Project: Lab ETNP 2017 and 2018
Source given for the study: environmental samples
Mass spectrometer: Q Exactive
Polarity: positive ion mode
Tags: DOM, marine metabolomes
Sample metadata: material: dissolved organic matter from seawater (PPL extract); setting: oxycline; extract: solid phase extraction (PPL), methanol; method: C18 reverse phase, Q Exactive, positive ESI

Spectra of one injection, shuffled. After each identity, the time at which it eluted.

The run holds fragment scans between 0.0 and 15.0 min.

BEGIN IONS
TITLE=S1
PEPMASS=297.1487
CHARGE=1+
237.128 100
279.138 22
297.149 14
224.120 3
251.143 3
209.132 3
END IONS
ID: Ion formula C19H21O3+; adduct and structure open. RT = 487 s.
Peak assignments: 237.128 C17H17O+ loss of C2H4O2; 279.138 C19H19O2+ loss of H2O; 297.149 precursor

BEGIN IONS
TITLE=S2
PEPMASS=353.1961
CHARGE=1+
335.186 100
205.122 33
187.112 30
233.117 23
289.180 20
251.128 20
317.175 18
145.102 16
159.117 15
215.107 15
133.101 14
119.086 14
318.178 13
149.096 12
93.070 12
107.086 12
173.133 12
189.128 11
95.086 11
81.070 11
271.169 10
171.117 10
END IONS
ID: C19H29O6+; most likely C19H28O6 as [M+H]+. No structure assigned. RT = 447 s.
Peak assignments: 81.070 C6H9+; 93.070 C7H9+; 95.086 C7H11+; 107.086 C8H11+; 119.086 C9H11+; 133.101 C10H13+; 145.102 C11H13+; 149.096 C10H13O+; 159.117 C12H15+; 171.117 C13H15+; 173.133 C13H17+; 187.112 C13H15O+; 189.128 C13H17O+; 205.122 C13H17O2+; 233.117 C14H17O3+; 251.128 C14H19O4+; 271.169 C18H23O2+ loss of CH6O4; 289.180 C18H25O3+ loss of CH2O2 + H2O; 317.175 C19H25O4+ loss of 2 H2O; 335.186 C19H27O5+ loss of H2O

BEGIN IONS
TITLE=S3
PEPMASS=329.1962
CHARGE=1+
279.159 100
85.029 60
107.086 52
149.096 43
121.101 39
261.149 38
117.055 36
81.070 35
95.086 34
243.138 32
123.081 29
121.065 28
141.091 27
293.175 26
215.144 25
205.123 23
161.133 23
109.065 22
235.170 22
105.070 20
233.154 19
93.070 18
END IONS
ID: Ion formula C17H29O6+; adduct and structure open. RT = 571 s.
Peak assignments: 81.070 C6H9+; 85.029 C4H5O2+; 93.070 C7H9+; 95.086 C7H11+; 105.070 C8H9+; 107.086 C8H11+; 109.065 C7H9O+; 117.055 C5H9O3+; 121.065 C8H9O+; 121.101 C9H13+; 123.081 C8H11O+; 141.091 C8H13O2+; 149.096 C10H13O+; 161.133 C12H17+; 215.144 C15H19O+; 233.154 C15H21O2+ loss of C2H8O4; 235.170 C15H23O2+ loss of C2H6O4; 243.138 C16H19O2+ loss of CH10O4; 261.149 C16H21O3+ loss of CH8O3; 279.159 C16H23O4+ loss of CH6O2; 293.175 C17H25O4+ loss of 2 H2O

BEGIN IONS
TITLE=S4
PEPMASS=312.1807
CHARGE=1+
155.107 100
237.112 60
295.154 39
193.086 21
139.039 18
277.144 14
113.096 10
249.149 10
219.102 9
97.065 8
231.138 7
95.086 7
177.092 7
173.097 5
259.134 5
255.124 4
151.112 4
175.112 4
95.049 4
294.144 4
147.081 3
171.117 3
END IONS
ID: C16H26NO5+; most likely C16H22O5 as [M+NH4]+. No structure assigned. RT = 452 s.
Peak assignments: 95.086 C7H11+; 97.065 C6H9O+; 113.096 C7H13O+; 139.039 C7H7O3+; 151.112 C10H15O+; 155.107 C9H15O2+; 177.092 C11H13O2+; 193.086 C11H13O3+; 219.102 C13H15O3+ loss of C3H11NO2; 231.138 C15H19O2+ loss of CH7NO3; 237.112 C13H17O4+ loss of C3H9NO; 249.149 C15H21O3+ loss of CH5NO2; 259.134 C16H19O3+ loss of 2 H2O + NH3; 277.144 C16H21O4+ loss of H2O + NH3; 295.154 C16H23O5+ loss of NH3

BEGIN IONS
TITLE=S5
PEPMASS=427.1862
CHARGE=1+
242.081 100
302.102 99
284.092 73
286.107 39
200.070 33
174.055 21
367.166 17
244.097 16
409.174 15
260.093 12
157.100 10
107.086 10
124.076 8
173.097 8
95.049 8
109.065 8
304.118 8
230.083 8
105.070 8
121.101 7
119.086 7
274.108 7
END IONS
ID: Ion formula C23H27N2O6+; adduct and structure open. RT = 388 s.
Peak assignments: 95.049 C6H7O+; 105.070 C8H9+; 107.086 C8H11+; 109.065 C7H9O+; 119.086 C9H11+; 121.101 C9H13+; 124.076 C7H10NO+; 157.100 C12H13+; 173.097 C12H13O+; 174.055 C10H8NO2+; 200.070 C12H10NO2+; 242.081 C14H12NO3+; 244.097 C14H14NO3+; 260.093 C14H14NO4+; 274.108 C15H16NO4+; 284.092 C16H14NO4+; 286.107 C16H16NO4+; 302.102 C16H16NO5+; 304.118 C16H18NO5+; 367.166 C21H23N2O4+ loss of C2H4O2

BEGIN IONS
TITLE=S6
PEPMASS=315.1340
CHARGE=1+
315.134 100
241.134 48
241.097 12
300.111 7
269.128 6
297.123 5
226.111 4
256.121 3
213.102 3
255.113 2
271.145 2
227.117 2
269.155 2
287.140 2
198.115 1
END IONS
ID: C17H19N2O4+; most likely C17H18N2O4 as [M+H]+. No structure assigned. RT = 449 s.
Peak assignments: 213.102 C13H13N2O+; 241.097 C14H13N2O2+ loss of C3H6O2; 241.134 C15H17N2O+ loss of C2H2O3; 255.113 C15H15N2O2+ loss of C2H4O2; 269.128 C16H17N2O2+ loss of CH2O2; 271.145 C16H19N2O2+ loss of CO2; 297.123 C17H17N2O3+ loss of H2O; 300.111 C16H16N2O4+•; 315.134 precursor

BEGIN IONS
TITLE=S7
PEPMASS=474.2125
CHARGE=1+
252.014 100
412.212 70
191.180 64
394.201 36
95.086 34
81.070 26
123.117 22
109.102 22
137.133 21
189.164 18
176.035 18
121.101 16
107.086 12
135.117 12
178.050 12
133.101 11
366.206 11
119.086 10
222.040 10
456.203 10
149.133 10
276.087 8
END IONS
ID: C25H32NO8+; most likely C25H31NO8 as [M+H]+. No structure assigned. Class: Naphthopyrans. RT = 556 s.
Peak assignments: 81.070 C6H9+; 95.086 C7H11+; 107.086 C8H11+; 109.102 C8H13+; 119.086 C9H11+; 121.101 C9H13+; 123.117 C9H15+; 133.101 C10H13+; 135.117 C10H15+; 137.133 C10H17+; 149.133 C11H17+; 176.035 C9H6NO3+; 178.050 C9H8NO3+; 189.164 C14H21+; 191.180 C14H23+; 222.040 C10H8NO5+; 252.014 C10H6NO7+; 276.087 C14H14NO5+; 366.206 C23H28NO3+; 394.201 C24H28NO4+ loss of CH4O4; 412.212 C24H30NO5+ loss of CH2O3; 456.203 C25H30NO7+ loss of H2O

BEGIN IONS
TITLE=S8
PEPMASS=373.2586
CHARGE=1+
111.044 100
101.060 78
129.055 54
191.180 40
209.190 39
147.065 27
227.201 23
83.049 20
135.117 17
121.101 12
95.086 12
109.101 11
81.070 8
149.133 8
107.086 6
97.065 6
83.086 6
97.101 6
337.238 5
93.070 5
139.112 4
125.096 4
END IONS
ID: C20H37O6+; most likely C20H36O6 as [M+H]+. No structure assigned. RT = 607 s.
Peak assignments: 81.070 C6H9+; 83.049 C5H7O+; 83.086 C6H11+; 93.070 C7H9+; 95.086 C7H11+; 97.065 C6H9O+; 97.101 C7H13+; 101.060 C5H9O2+; 107.086 C8H11+; 109.101 C8H13+; 111.044 C6H7O2+; 121.101 C9H13+; 125.096 C8H13O+; 129.055 C6H9O3+; 135.117 C10H15+; 139.112 C9H15O+; 147.065 C6H11O4+; 149.133 C11H17+; 191.180 C14H23+; 209.190 C14H25O+; 227.201 C14H27O2+; 337.238 C20H33O4+ loss of 2 H2O

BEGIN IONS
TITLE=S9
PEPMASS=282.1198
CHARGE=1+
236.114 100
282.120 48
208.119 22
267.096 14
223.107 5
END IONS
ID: C11H16N5O4+; most likely C11H15N5O4 as [M+H]+. No structure assigned. RT = 422 s.
Peak assignments: 208.119 C9H14N5O+ loss of C2H2O3; 236.114 C10H14N5O2+ loss of CH2O2; 267.096 C10H13N5O4+•; 282.120 precursor

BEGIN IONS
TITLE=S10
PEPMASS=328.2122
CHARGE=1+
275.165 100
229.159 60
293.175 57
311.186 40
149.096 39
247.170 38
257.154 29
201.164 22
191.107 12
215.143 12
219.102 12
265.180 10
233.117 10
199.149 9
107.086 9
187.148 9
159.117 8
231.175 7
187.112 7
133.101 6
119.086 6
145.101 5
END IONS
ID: C17H30NO5+; most likely C17H26O5 as [M+NH4]+. No structure assigned. RT = 543 s.
Peak assignments: 107.086 C8H11+; 119.086 C9H11+; 133.101 C10H13+; 145.101 C11H13+; 149.096 C10H13O+; 159.117 C12H15+; 187.148 C14H19+; 199.149 C15H19+; 201.164 C15H21+; 215.143 C15H19O+; 229.159 C16H21O+ loss of CH9NO4; 231.175 C16H23O+ loss of CH7NO4; 233.117 C14H17O3+ loss of C3H13NO2; 247.170 C16H23O2+ loss of CH7NO3; 257.154 C17H21O2+ loss of H9NO3; 265.180 C16H25O3+ loss of CH5NO2; 275.165 C17H23O3+ loss of 2 H2O + NH3; 293.175 C17H25O4+ loss of H2O + NH3; 311.186 C17H27O5+ loss of NH3

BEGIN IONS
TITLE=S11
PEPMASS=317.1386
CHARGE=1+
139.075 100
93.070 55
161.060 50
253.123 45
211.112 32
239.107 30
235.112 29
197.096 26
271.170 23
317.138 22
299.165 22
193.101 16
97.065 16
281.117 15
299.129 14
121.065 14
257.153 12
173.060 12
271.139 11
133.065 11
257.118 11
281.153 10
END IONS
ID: Ion formula C18H21O5+; adduct and structure open. RT = 478 s.
Peak assignments: 93.070 C7H9+; 97.065 C6H9O+; 121.065 C8H9O+; 133.065 C9H9O+; 139.075 C8H11O2+; 161.060 C10H9O2+; 173.060 C11H9O2+; 193.101 C15H13+; 197.096 C14H13O+; 211.112 C15H15O+; 235.112 C17H15O+ loss of CH6O4; 239.107 C16H15O2+ loss of C2H6O3; 253.123 C17H17O2+ loss of CH2O2 + H2O; 257.118 C16H17O3+ loss of C2H4O2; 281.117 C18H17O3+ loss of 2 H2O; 299.129 C18H19O4+ loss of H2O; 317.138 precursor

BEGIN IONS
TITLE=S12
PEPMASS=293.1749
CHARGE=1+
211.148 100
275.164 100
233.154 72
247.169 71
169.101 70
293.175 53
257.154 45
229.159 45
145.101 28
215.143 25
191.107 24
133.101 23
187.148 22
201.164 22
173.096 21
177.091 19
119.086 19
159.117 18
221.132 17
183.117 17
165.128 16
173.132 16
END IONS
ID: Level 3: related to the [M+H-H2O]+ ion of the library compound, C=C1C(=O)OC2C1CCC(C)C(CCC(=O)O)C2(C)O, with +C2H4 (+28.0313 Da). 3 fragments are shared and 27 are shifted. That gives C17H25O4+. The link is tentative. RT = 526 s.
Peak assignments: 119.086 C9H11+; 133.101 C10H13+; 145.101 C11H13+; 159.117 C12H15+; 173.096 C12H13O+; 173.132 C13H17+; 183.117 C14H15+; 187.148 C14H19+; 191.107 C12H15O2+; 201.164 C15H21+ loss of C2H4O4; 211.148 C16H19+ loss of CH6O4; 215.143 C15H19O+ loss of C2H6O3; 229.159 C16H21O+ loss of CH2O2 + H2O; 233.154 C15H21O2+ loss of C2H4O2; 247.169 C16H23O2+ loss of CH2O2; 257.154 C17H21O2+ loss of 2 H2O; 275.164 C17H23O3+ loss of H2O; 293.175 precursor

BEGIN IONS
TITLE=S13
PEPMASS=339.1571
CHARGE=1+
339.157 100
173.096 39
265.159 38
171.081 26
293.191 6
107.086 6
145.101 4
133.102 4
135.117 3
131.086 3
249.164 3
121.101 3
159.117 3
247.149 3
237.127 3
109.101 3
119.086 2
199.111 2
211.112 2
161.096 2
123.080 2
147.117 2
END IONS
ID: Ion formula C19H24NaO4+; adduct and structure open. Another ion of the same compound would help confirm this. RT = 550 s.
Peak assignments: 107.086 C8H11+; 109.101 C8H13+; 119.086 C9H11+; 121.101 C9H13+; 123.080 C8H11O+; 131.086 C10H11+; 133.102 C10H13+; 135.117 C10H15+; 145.101 C11H13+; 147.117 C11H15+; 159.117 C12H15+; 161.096 C11H13O+; 171.081 C12H11O+; 173.096 C12H13O+; 199.111 C14H15O+; 211.112 C15H15O+; 237.127 C17H17O+; 247.149 C19H19+ loss of H5NaO4; 265.159 C19H21O+ loss of H3NaO3; 339.157 precursor

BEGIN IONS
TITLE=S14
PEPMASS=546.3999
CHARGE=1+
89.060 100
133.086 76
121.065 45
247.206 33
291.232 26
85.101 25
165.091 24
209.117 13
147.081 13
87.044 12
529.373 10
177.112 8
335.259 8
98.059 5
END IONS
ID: Ion formula C29H56NO8+; adduct and structure open. Class: Benzene and substituted derivatives. RT = 642 s.
Peak assignments: 85.101 C6H13+; 87.044 C4H7O2+; 121.065 C8H9O+; 147.081 C10H11O+; 165.091 C10H13O2+; 209.117 C12H17O3+; 247.206 C17H27O+; 291.232 C19H31O2+; 529.373 C29H53O8+ loss of NH3

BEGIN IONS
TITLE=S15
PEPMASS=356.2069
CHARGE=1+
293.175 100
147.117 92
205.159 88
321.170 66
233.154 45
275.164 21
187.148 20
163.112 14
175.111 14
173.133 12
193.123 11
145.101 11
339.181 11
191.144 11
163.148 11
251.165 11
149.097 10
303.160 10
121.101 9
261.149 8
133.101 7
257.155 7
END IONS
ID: Ion formula probably C18H30NO6+. Another ion of the same compound would help confirm this. RT = 443 s.
Peak assignments: 121.101 C9H13+; 133.101 C10H13+; 145.101 C11H13+; 147.117 C11H15+; 149.097 C10H13O+; 163.112 C11H15O+; 163.148 C12H19+; 173.133 C13H17+; 175.111 C12H15O+; 187.148 C14H19+; 191.144 C13H19O+; 193.123 C12H17O2+; 205.159 C14H21O+; 233.154 C15H21O2+; 251.165 C15H23O3+; 261.149 C16H21O3+ loss of C2H9NO3; 275.164 C17H23O3+ loss of CH7NO3; 293.175 C17H25O4+ loss of CH5NO2; 303.160 C18H23O4+ loss of 2 H2O + NH3; 321.170 C18H25O5+ loss of H2O + NH3; 339.181 C18H27O6+ loss of NH3

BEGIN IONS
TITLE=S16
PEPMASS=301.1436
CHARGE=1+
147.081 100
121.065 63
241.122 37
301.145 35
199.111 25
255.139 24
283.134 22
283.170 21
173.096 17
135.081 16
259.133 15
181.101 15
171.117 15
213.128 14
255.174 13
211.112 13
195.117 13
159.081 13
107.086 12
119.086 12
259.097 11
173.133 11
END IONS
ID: Ion formula C18H21O4+; adduct and structure open. RT = 423 s.
Peak assignments: 107.086 C8H11+; 119.086 C9H11+; 121.065 C8H9O+; 135.081 C9H11O+; 147.081 C10H11O+; 159.081 C11H11O+; 171.117 C13H15+; 173.096 C12H13O+; 173.133 C13H17+; 181.101 C14H13+; 195.117 C15H15+; 199.111 C14H15O+; 211.112 C15H15O+ loss of C3H6O3; 213.128 C15H17O+ loss of C3H4O3; 241.122 C16H17O2+ loss of C2H4O2; 255.139 C17H19O2+ loss of CH2O2; 259.097 C15H15O4+ loss of C3H6; 259.133 C16H19O3+ loss of C2H2O; 283.134 C18H19O3+ loss of H2O; 301.145 precursor

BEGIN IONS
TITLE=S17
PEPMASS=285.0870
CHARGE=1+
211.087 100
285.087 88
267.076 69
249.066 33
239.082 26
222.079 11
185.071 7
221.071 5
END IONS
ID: C15H13N2O4+; most likely C15H12N2O4 as [M+H]+. No structure assigned. Class: Harmala alkaloids. RT = 385 s.
Peak assignments: 185.071 C11H9N2O+; 211.087 C13H11N2O+ loss of C2H2O3; 221.071 C14H9N2O+ loss of CH2O2 + H2O; 222.079 C14H10N2O+•; 239.082 C14H11N2O2+ loss of CH2O2; 249.066 C15H9N2O2+ loss of 2 H2O; 267.076 C15H11N2O3+ loss of H2O; 285.087 precursor

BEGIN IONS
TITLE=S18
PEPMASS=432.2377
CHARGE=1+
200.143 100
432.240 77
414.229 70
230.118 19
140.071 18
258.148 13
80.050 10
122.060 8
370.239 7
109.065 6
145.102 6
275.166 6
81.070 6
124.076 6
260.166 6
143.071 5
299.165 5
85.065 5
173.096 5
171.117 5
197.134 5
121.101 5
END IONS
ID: Ion formula C24H34NO6+; adduct and structure open. RT = 484 s.
Peak assignments: 80.050 C5H6N+; 81.070 C6H9+; 85.065 C5H9O+; 109.065 C7H9O+; 121.101 C9H13+; 122.060 C7H8NO+; 124.076 C7H10NO+; 140.071 C7H10NO2+; 143.071 C7H11O3+; 145.102 C11H13+; 171.117 C13H15+; 173.096 C12H13O+; 200.143 C14H18N+; 230.118 C14H16NO2+; 258.148 C16H20NO2+; 299.165 C19H23O3+; 370.239 C23H32NO3+ loss of CH2O3; 414.229 C24H32NO5+ loss of H2O; 432.240 precursor

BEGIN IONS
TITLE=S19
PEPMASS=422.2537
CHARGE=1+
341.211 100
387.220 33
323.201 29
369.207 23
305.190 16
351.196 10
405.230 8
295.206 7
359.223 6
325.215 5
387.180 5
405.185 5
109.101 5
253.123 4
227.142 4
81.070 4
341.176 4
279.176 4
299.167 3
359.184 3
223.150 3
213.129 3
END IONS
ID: C23H36NO6+; most likely C23H32O6 as [M+NH4]+. No structure assigned. RT = 508 s.
Peak assignments: 109.101 C8H13+; 295.206 C21H27O+; 305.190 C22H25O+; 323.201 C22H27O2+ loss of CH9NO4; 341.211 C22H29O3+ loss of CH7NO3; 351.196 C23H27O3+ loss of H9NO3; 369.207 C23H29O4+ loss of 2 H2O + NH3

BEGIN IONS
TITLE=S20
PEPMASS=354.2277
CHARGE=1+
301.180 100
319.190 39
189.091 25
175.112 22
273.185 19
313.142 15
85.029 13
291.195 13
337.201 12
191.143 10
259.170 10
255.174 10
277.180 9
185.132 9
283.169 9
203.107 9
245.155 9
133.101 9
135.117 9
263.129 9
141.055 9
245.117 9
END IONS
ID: Ion formula C19H32NO5+; adduct and structure open. RT = 525 s.
Peak assignments: 85.029 C4H5O2+; 133.101 C10H13+; 135.117 C10H15+; 141.055 C7H9O3+; 175.112 C12H15O+; 185.132 C14H17+; 189.091 C12H13O2+; 191.143 C13H19O+; 245.155 C16H21O2+; 255.174 C18H23O+ loss of CH9NO4; 259.170 C17H23O2+ loss of C2H9NO3; 273.185 C18H25O2+ loss of CH7NO3; 277.180 C17H25O3+ loss of C2H7NO2; 283.169 C19H23O2+ loss of H9NO3; 291.195 C18H27O3+ loss of CH5NO2; 301.180 C19H25O3+ loss of 2 H2O + NH3; 319.190 C19H27O4+ loss of H2O + NH3; 337.201 C19H29O5+ loss of NH3

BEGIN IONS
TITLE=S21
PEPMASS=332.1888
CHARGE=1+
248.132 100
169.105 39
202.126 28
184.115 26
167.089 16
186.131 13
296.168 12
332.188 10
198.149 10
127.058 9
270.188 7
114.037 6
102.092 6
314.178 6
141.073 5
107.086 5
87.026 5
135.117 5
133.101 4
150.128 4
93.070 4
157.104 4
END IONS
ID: Ion formula C16H30NO4S+; adduct and structure open. RT = 420 s.
Peak assignments: 87.026 C4H7S+; 102.092 C5H12NO+; 107.086 C8H11+; 114.037 C5H8NS+; 127.058 C7H11S+; 133.101 C10H13+; 135.117 C10H15+; 141.073 C8H13S+; 150.128 C10H16N+; 167.089 C10H15S+; 169.105 C10H17S+; 184.115 C10H18NS+; 186.131 C10H20NS+; 198.149 C11H20NO2+; 202.126 C10H20NOS+; 248.132 C11H22NO3S+ loss of C5H8O; 270.188 C15H28NOS+ loss of CH2O3; 296.168 C16H26NO2S+ loss of 2 H2O; 314.178 C16H28NO3S+ loss of H2O; 332.188 precursor

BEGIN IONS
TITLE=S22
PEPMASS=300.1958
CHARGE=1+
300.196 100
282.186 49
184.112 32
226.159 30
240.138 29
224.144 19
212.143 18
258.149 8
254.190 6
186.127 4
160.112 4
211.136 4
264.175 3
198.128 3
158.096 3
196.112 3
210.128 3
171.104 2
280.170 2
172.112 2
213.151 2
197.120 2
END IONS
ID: C19H26NO2+; most likely C19H25NO2 as [M+H]+. No structure assigned. RT = 393 s.
Peak assignments: 158.096 C11H12N+; 160.112 C11H14N+; 172.112 C12H14N+; 184.112 C13H14N+; 196.112 C14H14N+; 198.128 C14H16N+; 210.128 C15H16N+ loss of C4H10O2; 212.143 C15H18N+ loss of C4H8O2; 224.144 C16H18N+ loss of C3H8O2; 226.159 C16H20N+ loss of C3H6O2; 240.138 C16H18NO+ loss of C3H8O; 254.190 C18H24N+ loss of CH2O2; 258.149 C16H20NO2+ loss of C3H6; 264.175 C19H22N+ loss of 2 H2O; 282.186 C19H24NO+ loss of H2O; 300.196 precursor
